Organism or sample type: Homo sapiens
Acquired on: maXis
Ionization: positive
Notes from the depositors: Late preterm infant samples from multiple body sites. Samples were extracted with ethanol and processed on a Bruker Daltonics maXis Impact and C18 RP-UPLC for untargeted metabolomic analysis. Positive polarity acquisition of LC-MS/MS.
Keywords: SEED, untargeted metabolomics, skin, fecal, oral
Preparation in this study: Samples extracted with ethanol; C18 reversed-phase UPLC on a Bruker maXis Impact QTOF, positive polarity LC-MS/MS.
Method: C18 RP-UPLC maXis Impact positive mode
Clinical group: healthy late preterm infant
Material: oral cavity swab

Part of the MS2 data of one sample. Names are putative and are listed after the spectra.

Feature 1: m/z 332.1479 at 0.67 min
LARGE (10-100%): m/z 105.033 [C7H5O+ benzoyl], 149.059 [C9H9O2+ (*CCOC(=O)c1ccccc1)], 150.062
Feature 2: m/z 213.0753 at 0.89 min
LARGE (10-100%): m/z 77.039 [C6H5+], 95.049 [C6H7O+], 105.034 [C7H5O+], 149.059 [C9H9O2+ loss of CH2O2 + H2O], 151.040
SMALL (0-10%): m/z 106.036, 107.050 [C7H7O+], 110.035, 165.051
Feature 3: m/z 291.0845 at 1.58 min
LARGE (10-100%): m/z 123.044 [C7H7O2+], 139.038 [C7H7O3+], 147.043 [C9H7O2+], 161.061 [C10H9O2+], 207.064 [C11H11O4+ loss of C4H4O2]
SMALL (0-10%): m/z 105.032, 111.043 [C6H7O2+], 119.050 [C8H7O+], 127.038 [C6H7O3+], 133.064 [C9H9O+], 140.041, 143.046, 148.048, 151.039 [C8H7O3+], 151.075, 162.060, 163.038 [C9H7O3+], 165.053 [C9H9O3+], 179.067 [C10H11O3+], 181.043, 189.053 [C11H9O3+], 215.021
Feature 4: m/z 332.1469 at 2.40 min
LARGE (10-100%): m/z 105.033 [C7H5O+ benzoyl], 149.058 [C9H9O2+ (*CCOC(=O)c1ccccc1)], 150.062
Feature 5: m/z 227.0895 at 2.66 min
LARGE (10-100%): m/z 105.034 [C7H5O+], 138.029, 140.046, 149.059 [C9H9O2+ loss of C2H6O3], 153.054 [C8H9O3+ loss of C3H6O2], 181.048 [C9H9O4+ loss of C2H6O], 182.052
SMALL (0-10%): m/z 85.029 [C4H5O2+], 95.048 [C6H7O+], 105.069 [C8H9+], 108.018, 110.037, 155.067, 171.065 [C8H11O4+ loss of C3H4O], 217.071
Feature 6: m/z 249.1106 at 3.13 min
LARGE (10-100%): m/z 115.053 [C9H7+], 128.061, 129.069 [C10H9+], 130.073, 131.048 [C9H7O+], 131.085 [C10H11+], 133.063 [C9H9O+], 141.068 [C11H9+], 142.076, 144.056, 145.063 [C10H9O+], 146.071, 155.059, 156.055, 157.064 [C11H9O+ loss of C3H8O3], 158.071, 159.079 [C11H11O+ loss of C3H6O3], 161.059 [C10H9O2+ loss of C4H8O2], 161.096 [C11H13O+ loss of C3H4O3], 169.071, 170.071, 171.044 [C11H7O2+ loss of C3H10O2], 171.077, 172.048, 173.059 [C11H9O2+ loss of C3H8O2], 174.065, 175.073 [C11H11O2+ loss of C3H6O2], 187.074 [C12H11O2+ loss of C2H6O2], 189.054 [C11H9O3+ loss of C3H8O], 189.089 [C12H13O2+ loss of C2H4O2], 191.068 [C11H11O3+ loss of C3H6O], 203.069 [C12H11O3+ loss of C2H6O], 204.076, 205.082, 216.077, 249.111 [precursor]
Feature 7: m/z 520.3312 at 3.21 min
LARGE (10-100%): m/z 89.060 [C4H9O2+ (*CCOCCO)], 133.085 [C6H13O3+ (*CCOCCOCCO)], 177.111 [C8H17O4+ (*CCOCCOCCOCCO)], 337.103, 503.305 [C22H47O12+ loss of NH3]
SMALL (0-10%): m/z 87.044 [C4H7O2+], 90.064, 131.067, 134.089, 149.058, 175.095, 178.114, 207.098, 219.099, 221.136 [C10H21O5+ (*CCOCCOCCOCCOCCO)], 261.108, 265.102, 265.142, 265.159, 267.153, 291.118, 338.108, 504.307
Feature 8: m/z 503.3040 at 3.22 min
LARGE (10-100%): m/z 89.060 [C4H9O2+ (*CCOCCO)], 133.085 [C6H13O3+ (*CCOCCOCCO)], 177.109 [C8H17O4+ (*CCOCCOCCOCCO)]
SMALL (0-10%): m/z 90.065, 105.033, 107.069 [C4H11O3+ (*OCCOCCO)], 131.069 [C6H11O3+], 134.089, 151.069, 181.047, 221.136 [C10H21O5+ (*CCOCCOCCOCCOCCO)], 261.105, 265.097, 265.140, 277.070, 285.063, 291.116
Feature 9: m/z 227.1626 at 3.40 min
LARGE (10-100%): m/z 71.052, 79.055 [C6H7+], 81.070 [C6H9+], 91.055 [C7H7+], 93.070 [C7H9+], 95.050 [C6H7O+], 95.085 [C7H11+], 97.064 [C6H9O+], 99.042 [C5H7O2+], 99.080 [C6H11O+], 105.035, 105.069 [C8H9+], 107.086 [C8H11+], 109.064 [C7H9O+], 109.100 [C8H13+], 119.085 [C9H11+], 121.100 [C9H13+], 123.079 [C8H11O+], 123.119, 125.096 [C8H13O+], 131.085 [C10H11+ loss of C3H12O3], 133.100 [C10H13+ loss of C3H10O3], 137.096 [C9H13O+ loss of C4H10O2], 149.096 [C10H13O+ loss of C3H10O2], 149.132 [C11H17+ loss of C2H6O3], 151.111 [C10H15O+ loss of C3H8O2], 152.114, 169.120 [C10H17O2+ loss of C3H6O], 209.151 [C13H21O2+ loss of H2O]
SMALL (0-10%): m/z 111.079 [C7H11O+], 119.061, 135.081, 145.100 [C11H13+ loss of C2H10O3], 149.057, 151.071, 173.130 [C13H17+ loss of 3 H2O]
Feature 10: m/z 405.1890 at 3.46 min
LARGE (10-100%): m/z 163.075 [C10H11O2+], 167.069 [C9H11O3+], 168.072, 193.083 [C11H13O3+]
SMALL (0-10%): m/z 105.034, 105.067, 107.050, 131.048 [C9H7O+], 133.064 [C9H9O+], 135.080, 137.058, 149.058, 151.076, 161.058 [C10H9O2+], 164.075, 173.060, 175.077, 179.070, 181.087 [C10H13O3+], 187.070, 194.093, 201.090, 219.099 [C13H15O3+], 233.118, 263.105
Feature 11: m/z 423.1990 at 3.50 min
LARGE (10-100%): m/z 161.059 [C10H9O2+], 163.077, 167.069 [C9H11O3+], 168.075, 180.987, 193.085 [C11H13O3+], 245.067 [C10H13O7+], 263.079, 383.163 [C19H27O8+ loss of C3H4], 423.197 [precursor]
SMALL (0-10%): m/z 105.032 [C7H5O+], 133.064, 137.060 [C8H9O2+], 145.063 [C10H9O+], 147.045 [C9H7O2+], 149.057, 152.992, 162.978, 175.074 [C11H11O2+], 179.068 [C10H11O3+], 191.063, 205.082 [C12H13O3+], 217.082 [C13H13O3+], 219.099 [C13H15O3+], 221.107, 227.056, 233.073, 236.132, 247.093 [C14H15O4+], 249.086, 251.087, 365.160, 373.179, 384.167, 421.181, 421.225
Feature 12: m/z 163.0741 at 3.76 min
LARGE (10-100%): m/z 77.039 [C6H5+ loss of C4H6O2], 95.049 [C6H7O+ loss of C4H4O], 105.034 [C7H5O+ loss of C3H6O]
SMALL (0-10%): m/z 91.056, 98.977, 100.991, 137.011, 145.018
Feature 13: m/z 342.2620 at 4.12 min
LARGE (10-100%): m/z 105.033 [C7H5O+], 106.037, 123.116 [C9H15+], 163.074 [C10H11O2+], 342.263 [precursor]
SMALL (0-10%): m/z 81.071 [C6H9+], 93.069, 95.049, 95.086 [C7H11+], 97.064, 101.062, 107.086, 109.063, 121.100, 123.042, 123.078, 125.096, 133.065, 137.060 [C8H9O2+], 137.095, 139.110, 140.141 [C9H18N+], 145.101, 149.059, 149.096, 151.077, 163.107, 164.076, 197.010, 203.130, 215.023, 221.113
Feature 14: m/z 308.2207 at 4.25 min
LARGE (10-100%): m/z 179.129, 290.210 [C18H28NO2+ loss of H2O], 291.214, 308.220 [precursor]
SMALL (0-10%): m/z 97.064, 105.034 [C7H5O+], 105.070, 107.087, 109.100, 122.061 [C7H8NO+], 123.078, 131.085, 133.105, 136.074 [C8H10NO+], 137.095, 147.115, 149.056, 149.091, 163.101, 178.121 [C11H16NO+], 189.127, 192.136 [C12H18NO+], 193.149, 215.022, 247.085, 262.215 [C17H28NO+ loss of CH2O2], 263.218, 290.166, 292.212
Feature 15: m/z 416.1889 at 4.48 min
LARGE (10-100%): m/z 105.034 [C7H5O+], 149.059 [C9H9O2+], 150.062
SMALL (0-10%): m/z 89.058 [C4H9O2+], 99.043 [C5H7O2+], 139.073, 145.047 [C6H9O4+], 189.076, 193.084 [C11H13O3+], 195.101, 215.021, 233.077, 233.103, 285.062 [C12H13O8+], 363.210, 377.227
Feature 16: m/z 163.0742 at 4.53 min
LARGE (10-100%): m/z 77.040 [C6H5+ loss of C4H6O2], 95.049 [C6H7O+ loss of C4H4O], 105.034 [C7H5O+ loss of C3H6O]
SMALL (0-10%): m/z 106.038
Feature 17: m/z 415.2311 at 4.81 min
LARGE (10-100%): m/z 83.086 [C6H11+], 97.101 [C7H13+], 105.034 [C7H5O+], 107.084 [C8H11+], 125.095 [C8H13O+], 135.080 [C9H11O+], 143.103, 149.059 [C9H9O2+], 153.089 [C9H13O2+], 171.101 [C9H15O3+], 189.109 [C9H17O4+], 215.020, 227.127 [C12H19O4+], 259.090, 261.108, 415.228 [precursor]
SMALL (0-10%): m/z 79.056, 81.072, 91.055 [C7H7+], 93.067 [C7H9+], 101.095 [C6H13O+], 131.084 [C10H11+], 190.112, 197.011, 211.120, 235.129 [C14H19O3+], 296.096, 397.218 [C21H33O7+ loss of H2O]
Feature 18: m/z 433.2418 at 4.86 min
LARGE (10-100%): m/z 97.101 [C7H13+], 125.095 [C8H13O+], 171.101 [C9H15O3+], 189.111 [C9H17O4+], 227.126 [C12H19O4+], 228.129, 245.137 [C12H21O5+], 397.222 [C21H33O7+ loss of 2 H2O], 415.230 [C21H35O8+ loss of H2O]
SMALL (0-10%): m/z 83.086 [C6H11+], 107.085 [C8H11+], 109.100, 126.099, 135.079 [C9H11O+], 143.105, 153.091 [C9H13O2+], 172.103, 190.114, 246.141, 398.228, 416.236

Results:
1 (332.1479): C18H18O5, seen as [M+NH4]+; assigned to Diethylene glycol dibenzoate, O=C(OCCOCCOC(=O)c1ccccc1)c1ccccc1. Class: Benzene and substituted derivatives.
Ranked candidates for C18H18O5 [M+NH4]+: Diethylene glycol dibenzoate, O=C(OCCOCCOC(=O)c1ccccc1)c1ccccc1: 0.97 | none of these: 0.03
2 (213.0753): C10H13O5+; most likely C10H12O5 as [M+H]+. No structure assigned.
3 (291.0845): [M+H]+ of epicatechin (C15H14O6); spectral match. Oc1cc(O)c2c(c1)OC(c1ccc(O)c(O)c1)C(O)C2 The spectrum does not separate it from 3`,4,4`,5,7-Pentahydroxyflavan (Oc1cc(O)c2c(c1)OC(c1ccc(O)c(O)c1)CC2O).
4 (332.1469): C18H18O5, seen as [M+NH4]+; assigned to Diethylene glycol dibenzoate, O=C(OCCOCCOC(=O)c1ccccc1)c1ccccc1. (p = 0.97).
Ranked candidates for C18H18O5 [M+NH4]+: Diethylene glycol dibenzoate, O=C(OCCOCCOC(=O)c1ccccc1)c1ccccc1: 0.97 | none of these: 0.03
5 (227.0895): C11H15O5+; most likely C11H14O5 as [M+H]+. No structure assigned. (p = 0.94).
Ranked candidates for C11H14O5 [M+H]+: COc1cc(C(=O)CCO)cc(OC)c1O: 0.49 | 3-hydroxy-1-(3-hydroxy-4,5-dimethoxyphenyl)propan-1-one, COc1cc(C(=O)CCO)cc(O)c1OC: 0.04 | none of these: 0.47
6 (249.1106): Ion formula C14H17O4+; adduct and structure open.
7 (520.3312): C22H46O12, seen as [M+NH4]+; assigned to undecaethylene glycol, OCCOCCOCCOCCOCCOCCOCCOCCOCCOCCOCCO.
Ranked candidates for C22H46O12 [M+NH4]+: undecaethylene glycol, OCCOCCOCCOCCOCCOCCOCCOCCOCCOCCOCCO: 0.93 | none of these: 0.07
8 (503.3040): Putatively undecaethylene glycol (C22H46O12, [M+H]+): OCCOCCOCCOCCOCCOCCOCCOCCOCCOCCOCCO May be an in-source fragment of 7.
9 (227.1626): C13H23O3+; most likely C13H22O3 as [M+H]+. No structure assigned.
Ranked candidates for C13H22O3 [M+H]+: 6,6-dimethyl-2,5,10-undecanetrione, CC(=O)CCCC(C)(C)C(=O)CCC(C)=O: 0.19 | none of these: 0.81
10 (405.1890): Ion formula C22H29O7+; adduct and structure open.
11 (423.1990): C22H31O8+; most likely C22H30O8 as [M+H]+. No structure assigned. (p = 0.92).
Ranked candidates for C22H30O8 [M+H]+: 5,5'-Dimethoxysecoisolariciresinol, COc1cc(CC(CO)C(CO)Cc2cc(OC)c(O)c(OC)c2)cc(OC)c1O: 0.53 | COc1cc(CC(O)C(O)CC(O)CCc2cc(OC)c(O)c(OC)c2)ccc1O: 0.03 | none of these: 0.44
12 (163.0741): Ion formula C10H11O2+; adduct and structure open.
Ranked candidates: Allyl benzoate, C=CCOC(=O)c1ccccc1 as [M+H]+: 0.32 | Benzoylacetone, CC(=O)CC(=O)c1ccccc1 as [M+H]+: 0.07 | cyclopropyl benzoate, O=C(OC1CC1)c1ccccc1 as [M+H]+: 0.04 | 3-hydroxypropyl benzoate, O=C(OCCCO)c1ccccc1 as [M+H-H2O]+: 0.03 | 2-hydroxypropyl benzoate, CC(O)COC(=O)c1ccccc1 as [M+H-H2O]+: 0.03 | none of these: 0.51
13 (342.2620): Ion formula C19H36NO4+; adduct and structure open.
14 (308.2207): C18H30NO3+; most likely C18H29NO3 as [M+H]+. No structure assigned. Class: Pyridines and derivatives.
Ranked candidates for C18H29NO3 [M+H]+: 1-hydroxy-12-(5-hydroxy-6-methylpyridin-2-yl)dodecan-6-one, Cc1nc(CCCCCCC(=O)CCCCCO)ccc1O: 0.07 | CCCCCc1nc(CCCCCCCC(=O)O)ccc1O (in silico): 0.06 | none of these: 0.87
15 (416.1889): C19H30NO9+; most likely C19H26O9 as [M+NH4]+. No structure assigned. Class: Benzene and substituted derivatives. (p = 0.97).
Ranked candidates for C19H26O9 [M+NH4]+: O=C(CCC(=O)OCCOCCOC(=O)c1ccccc1)OCCOCCO (in silico): 0.21 | none of these: 0.79
16 (163.0742): Ion formula C10H11O2+; adduct and structure open.
Ranked candidates: Allyl benzoate, C=CCOC(=O)c1ccccc1 as [M+H]+: 0.20 | Benzoylacetone, CC(=O)CC(=O)c1ccccc1 as [M+H]+: 0.11 | 3-hydroxypropyl benzoate, O=C(OCCCO)c1ccccc1 as [M+H-H2O]+: 0.06 | none of these: 0.63
17 (415.2311): Ion formula C21H35O8+; adduct and structure open.
18 (433.2418): Tentative composition C21H37O9+.
